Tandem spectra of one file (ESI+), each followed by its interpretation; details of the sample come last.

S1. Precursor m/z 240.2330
240.233 ... 100 precursor
184.180 ... 1
183.175 ... 12 C12H23O+ loss of C3H7N
165.164 ... 1 C12H21+ loss of C3H9NO
163.075 ... 1
123.118 ... 2 C9H15+ loss of C6H15NO
109.102 ... 4 C8H13+ loss of C7H17NO
106.038 ... 1
105.034 ... 5
97.102 ... 1 C7H13+ loss of C8H17NO
95.086 ... 5 C7H11+ loss of C8H19NO
85.102 ... 3 C6H13+ loss of C9H17NO
83.086 ... 1 C6H11+ loss of C9H19NO
81.071 ... 2 C6H9+ loss of C9H21NO
71.087 ... 2 C5H11+ loss of C10H19NO
Composition C15H30NO+; not identified further. Confidence 1.00. Eluted at 5.2 min.

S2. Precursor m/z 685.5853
344.300 ... 5
343.297 ... 21
241.236 ... 17
240.233 ... 100 C15H30NO+
Composition C38H77N4O6+; not identified further. Confidence 0.97. Eluted at 5.2 min.
Ranked candidates for C19H38N2O3 [2M+H]+: 0.30 Lauramidopropyl betaine, CCCCCCCCCCCC(=O)NCCC[N+](C)(C)CC(=O)[O-] | 0.70 something else

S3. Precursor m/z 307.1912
307.190 ... 9 precursor
305.172 ... 7
291.196 ... 5
289.180 ... 8 C18H25O3+ loss of H2O
261.185 ... 6 C17H25O2+ loss of CH2O2
243.178 ... 5
215.023 ... 7
207.142 ... 6
205.120 ... 7
197.014 ... 5
193.122 ... 11 C12H17O2+ loss of C6H10O2
191.106 ... 9 C12H15O2+ loss of C6H12O2
165.092 ... 7 C10H13O2+ loss of C8H14O2
164.079 ... 10
163.076 ... 100 C10H11O2+ loss of C8H16O2
151.112 ... 6 C10H15O+ loss of C8H12O3
149.097 ... 7 C10H13O+ loss of C8H14O3
149.060 ... 12 C9H9O2+ loss of C9H18O2
145.101 ... 9 C11H13+ loss of C7H14O4
137.097 ... 7 C9H13O+ loss of C9H14O3
131.087 ... 5 C10H11+ loss of C8H16O4
125.097 ... 7 C8H13O+ loss of C10H14O3
123.080 ... 5 C8H11O+ loss of C10H16O3
123.043 ... 5 C7H7O2+ loss of C11H20O2
121.066 ... 5 C8H9O+ loss of C10H18O3
121.029 ... 7 C7H5O2+ loss of C11H22O2
117.070 ... 5 C9H9+ loss of C9H18O4
109.103 ... 7
107.085 ... 16 C8H11+
105.036 ... 9
99.045 ... 5 C5H7O2+
95.087 ... 8 C7H11+
95.050 ... 13 C6H7O+
93.071 ... 6 C7H9+
91.054 ... 6 C7H7+
79.056 ... 5 C6H7+
Ion formula probably C18H27O4+. Confidence 0.74. Eluted at 5.3 min.

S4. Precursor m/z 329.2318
327.252 ... 5
215.021 ... 5
149.134 ... 5 C11H17+ loss of C7H16O5
149.060 ... 100 C9H9O2+ loss of C9H24O3
125.098 ... 4 C8H13O+
125.060 ... 4 C7H9O2+
119.086 ... 5 C9H11+
107.087 ... 5 C8H11+
105.034 ... 34 C7H5O+
99.044 ... 6 C5H7O2+
95.086 ... 12 C7H11+
Composition C18H33O5+; not identified further. Another ion of the same compound would help confirm this. Confidence 0.94. Eluted at 5.8 min.

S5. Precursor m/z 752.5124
752.512 ... 65 precursor
736.488 ... 13
735.486 ... 27 C38H71O13+ loss of NH3
708.300 ... 8
623.365 ... 5 C30H55O13+ loss of C8H19N
425.187 ... 5
365.134 ... 9
353.217 ... 5 C16H33O8+
321.241 ... 14 C20H33O3+
303.228 ... 5
278.218 ... 20
277.215 ... 94 C18H29O2+
275.204 ... 5 C18H27O2+
265.164 ... 6 C12H25O6+
259.205 ... 8 C18H27O+
247.207 ... 4 C17H27O+
234.193 ... 8
233.189 ... 65 C16H25O+
227.201 ... 5 C14H27O2+
221.138 ... 14 C10H21O5+
211.133 ... 6 C12H19O3+
209.116 ... 10 C12H17O3+
191.107 ... 8 C12H15O2+
177.111 ... 44 C8H17O4+
175.095 ... 5
167.104 ... 5
165.090 ... 19 C10H13O2+
163.076 ... 10 C10H11O2+
149.095 ... 6 C10H13O+
147.081 ... 18 C10H11O+
134.089 ... 9
133.086 ... 100 C6H13O3+
131.069 ... 11 C6H11O3+
121.065 ... 12 C8H9O+
89.060 ... 41 C4H9O2+
87.044 ... 9 C4H7O2+
C38H74NO13+; most likely C38H70O13 as [M+NH4]+. No structure assigned. Confidence 0.99. Eluted at 6.7 min.
Ranked candidates for C38H70O13 [M+NH4]+: 0.48 CC(C)(C)CC(C)(C)c1ccc(OCCOCCOCCOCCOCCOCCOCCOCCOCCOCCOCCOCCO)cc1 | 0.12 CCCCCCCCc1ccc(OCCOCCOCCOCCOCCOCCOCCOCCOCCOCCOCCOCCO)cc1 | 0.40 something else

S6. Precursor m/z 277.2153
277.216 ... 69 precursor
215.023 ... 28
197.011 ... 22
179.144 ... 9 C12H19O+ loss of C6H10O
179.001 ... 14
166.131 ... 9
165.127 ... 74 C11H17O+ loss of C7H12O
161.130 ... 16
157.101 ... 9
151.111 ... 75 C10H15O+ loss of C8H14O
147.116 ... 25 C11H15+ loss of C7H14O2
145.101 ... 11 C11H13+ loss of C7H16O2
135.117 ... 10 C10H15+ loss of C8H14O2
133.102 ... 58 C10H13+ loss of C8H16O2
131.085 ... 13 C10H11+ loss of C8H18O2
129.069 ... 11 C10H9+ loss of C8H20O2
123.081 ... 13 C8H11O+ loss of C10H18O
121.100 ... 23 C9H13+ loss of C9H16O2
119.085 ... 42 C9H11+ loss of C9H18O2
117.070 ... 11 C9H9+ loss of C9H20O2
109.102 ... 27 C8H13+ loss of C10H16O2
109.065 ... 23 C7H9O+ loss of C11H20O
107.086 ... 57 C8H11+ loss of C10H18O2
105.070 ... 58 C8H9+ loss of C10H20O2
105.045 ... 14
97.064 ... 12 C6H9O+ loss of C12H20O
95.086 ... 40 C7H11+ loss of C11H18O2
95.049 ... 58 C6H7O+ loss of C12H22O
93.070 ... 51 C7H9+ loss of C11H20O2
91.055 ... 45 C7H7+ loss of C11H22O2
83.085 ... 9 C6H11+ loss of C12H18O2
83.050 ... 14 C5H7O+ loss of C13H22O
81.070 ... 59 C6H9+ loss of C12H20O2
81.034 ... 100 C5H5O+ loss of C13H24O
79.055 ... 46 C6H7+ loss of C12H22O2
67.054 ... 16 C5H7+
Composition C18H29O2+; not identified further. Confidence 1.00. Eluted at 6.8 min.

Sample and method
Organism: Homo sapiens
Acquired on: maXis
Preparation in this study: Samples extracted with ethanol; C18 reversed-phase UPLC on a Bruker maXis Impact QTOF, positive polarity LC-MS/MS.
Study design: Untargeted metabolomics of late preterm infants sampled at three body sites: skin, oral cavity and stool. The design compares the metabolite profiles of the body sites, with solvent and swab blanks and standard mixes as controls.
Clinical group: healthy late preterm infant
Method: C18 RP-UPLC maXis Impact positive mode
Material: oral cavity swab
Tags: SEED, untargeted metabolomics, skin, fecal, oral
